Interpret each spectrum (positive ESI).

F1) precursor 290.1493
strong (>30%): 95.0607 [C5H7N2+] 112.0870 [C5H10N3+] 290.1494 [C15H20N3O3+ precursor]
medium (5-30%): 137.0594 [C8H9O2+] 272.1387 [C15H18N3O2+]
weak (<5%): 70.0656 72.0813 84.0811 86.0969 116.0706 130.0861 131.0814 132.1020 159.0766 219.1337
Result: Likely formula C15H19N3O3 ([M+H]+, ion C15H20N3O3+). Likely class: Phenols. (p = 0.98). Eluted at 392 s.
Chance of each structure for C15H19N3O3 [M+H]+: COc1cc(CCC(=O)NCCc2c[nH]cn2)ccc1O (in silico): 0.14; other: 0.86

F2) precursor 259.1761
strong (>30%): 259.1756 [C11H23N4O3+ precursor]
medium (5-30%): 70.0656 [C4H8N+] 86.0968 [C5H12N+] 112.0868 [C5H10N3+] 112.1120 115.0868 [C5H11N2O+] 116.0707 [C5H10NO2+] 158.0922 [C6H12N3O2+] 175.1186 [C6H15N4O2+] 199.1433 [C10H19N2O2+] 200.1279 [C10H18NO3+] 236.0000 241.1654 [C11H21N4O2+] 242.1496 [C11H20N3O3+]
weak (<5%): 72.0815 [C4H10N+] 84.0812 113.0710 [C5H9N2O+] 160.1082
Result: C11H22N4O3, [M+H]+: Arg-C5:0 or an isomer (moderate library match). C(=N)(N)NCCCC(NC(=O)CCCC)C(=O)O. Eluted at 392 s.

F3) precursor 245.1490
strong (>30%): 70.0657 [C4H8N+] 74.0606 [C3H8NO+] 88.0397 [C3H6NO2+] 132.1018 [C6H14NO2+] 144.1017 [C7H14NO2+]
medium (5-30%): 56.0502 [C3H6N+] 72.0813 [C4H10N+] 84.0812 [C5H10N+] 86.0605 [C4H8NO+] 86.0968 [C5H12N+] 88.0761 [C4H10NO+] 98.0966 [C6H12N+] 140.1067 [C8H14NO+] 171.1488 [C9H19N2O+] 199.1440 [C10H19N2O2+] 227.0815 227.1386 [C11H19N2O3+] 245.1496 [C11H21N2O4+ precursor]
Result: Likely formula C11H20N2O4 ([M+H]+, ion C11H21N2O4+). (p = 0.92). Eluted at 392 s.

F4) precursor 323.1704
strong (>30%): 287.1498 [C15H19N4O2+] 305.1603 [C15H21N4O3+]
medium (5-30%): 110.0715 [C5H8N3+] 127.0976 [C5H11N4+] 195.0874 [C8H11N4O2+] 245.1278 [C14H17N2O2+]
weak (<5%): 60.0564 70.0657 [C4H8N+] 72.0814 84.0811 116.0705 121.0647 137.0600 159.0918 178.0723 206.0670 263.1387 306.1650
Result: The ion is C15H23N4O4+. (p = 0.99). Eluted at 392 s.

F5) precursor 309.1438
strong (>30%): 132.0805 [C9H10N+] 177.0543 178.0706 [C6H12NO5+] 188.0703 [C11H10NO2+] 309.1437 [C15H21N2O5+ precursor]
medium (5-30%): 59.0499 70.0658 72.0812 84.0811 86.0969 88.0396 [C3H6NO2+] 116.0708 122.0811 [C4H12NO3+] 130.0864 132.0652 [C5H10NO3+] 146.0597 [C9H8NO+] 263.1381 [C14H19N2O3+] 265.0756
Result: C15H20N2O5, [M+H]+: c1cccc2c(CC(NCC(O)C(O)CO)C(=O)O)c[nH]c12 or an isomer (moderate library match). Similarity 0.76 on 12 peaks. Eluted at 392 s.

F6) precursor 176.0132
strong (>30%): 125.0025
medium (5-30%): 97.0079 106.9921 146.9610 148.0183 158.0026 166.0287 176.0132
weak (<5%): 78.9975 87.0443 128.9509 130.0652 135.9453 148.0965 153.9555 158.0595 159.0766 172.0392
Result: No confident match or formula. Eluted at 392 s.

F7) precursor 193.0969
strong (>30%): 147.0914 [C9H11N2+] 193.0972 [C10H13N2O2+ precursor]
medium (5-30%): 120.0807 [C8H10N+] 130.0650 [C9H8N+] 133.1009 139.0170
weak (<5%): 59.0499 [C3H7O+] 107.9600 133.0649 145.0521 146.0598 147.0632 147.1164 161.0596 166.0859 170.9733 175.1483 176.0704
Result: The ion is C10H13N2O2+. (p = 0.99). Eluted at 393 s.
Chance of each structure for C10H12N2O2 [M+H]+: 2-(aminomethylideneamino)-3-phenylpropanoic acid, NC=NC(Cc1ccccc1)C(=O)O: 0.11; other: 0.89

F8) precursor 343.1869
strong (>30%): 284.1389 [C16H18N3O2+] 343.1870 [C17H23N6O2+ precursor]
medium (5-30%): 130.0649 [C9H8N+] 153.0656 [C7H9N2O2+] 155.0812 [C7H11N2O2+] 283.1550 [C16H19N4O+] 326.1604 [C17H20N5O2+]
weak (<5%): 60.0564 115.0866 132.0807 [C9H10N+] 170.0597 195.0871 197.1033 [C8H13N4O2+] 285.1419 298.1659 301.1662 309.1342 327.1628
Result: Likely formula C17H22N6O2 ([M+H]+, ion C17H23N6O2+). (p = 0.99). Eluted at 393 s.
Chance of each structure for C17H22N6O2 [M+H]+: NC(N)=NCCCC1NC(=O)C(Cc2c[nH]c3ccccc23)NC1=O: 0.18; other: 0.82

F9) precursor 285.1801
strong (>30%): 126.0913 [C7H12NO+] 239.1750 [C13H23N2O2+] 285.1808 [C14H25N2O4+ precursor]
medium (5-30%): 84.0812 [C5H10N+] 86.0968 [C5H12N+] 98.0604 128.1069 [C7H14NO+] 154.0861 154.1222 172.0968 [C8H14NO3+]
weak (<5%): 69.0704 [C5H9+] 70.0656 [C4H8N+] 72.0811 [C4H10N+] 86.0604 114.0914 132.1018 [C6H14NO2+] 142.1226 [C8H16NO+] 197.0922
Result: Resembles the [M+H]+ spectrum of Pro-ile (CCC(C)C(NC(=O)C1CCCN1)C(=O)O, m/z 229.1547); the precursor differs by +C3H4O. That gives C14H24N2O4 ([M+H]+). The link is tentative. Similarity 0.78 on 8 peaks. Eluted at 394 s.

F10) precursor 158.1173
strong (>30%): 98.0967 [C6H12N+] 158.1173 [C8H16NO2+ precursor]
medium (5-30%): 70.0657 [C4H8N+] 71.0497 [C4H7O+] 72.0813 [C4H10N+] 86.0604 [C4H8NO+] 87.0682 88.0760 [C4H10NO+] 106.9921 125.0025 140.1068 [C8H14NO+]
weak (<5%): 96.0811 [C6H10N+] 97.0079 112.1120 122.0964 [C8H12N+] 128.9507 141.0000 141.0904
Result: Likely formula C8H15NO2 ([M+H]+, ion C8H16NO2+). (p = 0.77). Eluted at 394 s.

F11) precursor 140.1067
strong (>30%): 70.0657 [C4H8N+] 71.0497 [C4H7O+] 98.0966 [C6H12N+] 116.9661 140.1067 [C8H14NO+ precursor]
medium (5-30%): 53.0393 [C4H5+] 74.0969 [C4H12N+] 81.0703 [C6H9+] 94.0654 [C6H8N+] 95.0493 [C6H7O+] 95.0858 [C7H11+] 96.0811 [C6H10N+] 97.0652 [C6H9O+] 98.0602 [C5H8NO+] 112.0759 [C6H10NO+] 116.9723 118.0349 122.0964 [C8H12N+]
Result: Likely formula C8H13NO ([M+H]+, ion C8H14NO+). (p = 0.91). Eluted at 396 s.

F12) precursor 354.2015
strong (>30%): 308.1963 [C16H26N3O3+] 354.2023 [C17H28N3O5+ precursor]
medium (5-30%): 110.0714 [C5H8N3+] 156.0766 [C6H10N3O2+]
weak (<5%): 70.0658 [C4H8N+] 84.0814 [C5H10N+] 86.0971 [C5H12N+] 95.0606 [C5H7N2+] 112.0871 [C5H10N3+] 116.0709 [C5H10NO2+] 122.0713 128.0708 [C6H10NO2+] 158.0927 295.1361 308.9005 310.2123 [C16H28N3O3+] 336.1912 337.1604
Result: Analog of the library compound (CCCCCCCCC(=O)NC(Cc1c[nH]cn1)C(=O)O); mass difference +58.0055, +C2H2O2. That gives C17H27N3O5 ([M+H]+). The scaffold is a hypothesis. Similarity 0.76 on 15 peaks. Eluted at 396 s.

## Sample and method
Organism: Mus musculus
Study design: Study of the effect of hyperoside (hyperin) on lipid metabolism in high-fat diet fed mice, using a multi-omics strategy including metabolomics, transcriptomics and gut flora analysis.
Treatment: high-fat diet
Title: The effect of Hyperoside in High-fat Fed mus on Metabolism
Tags: hyperin, intestinal flora, transcriptomics, metabolomics
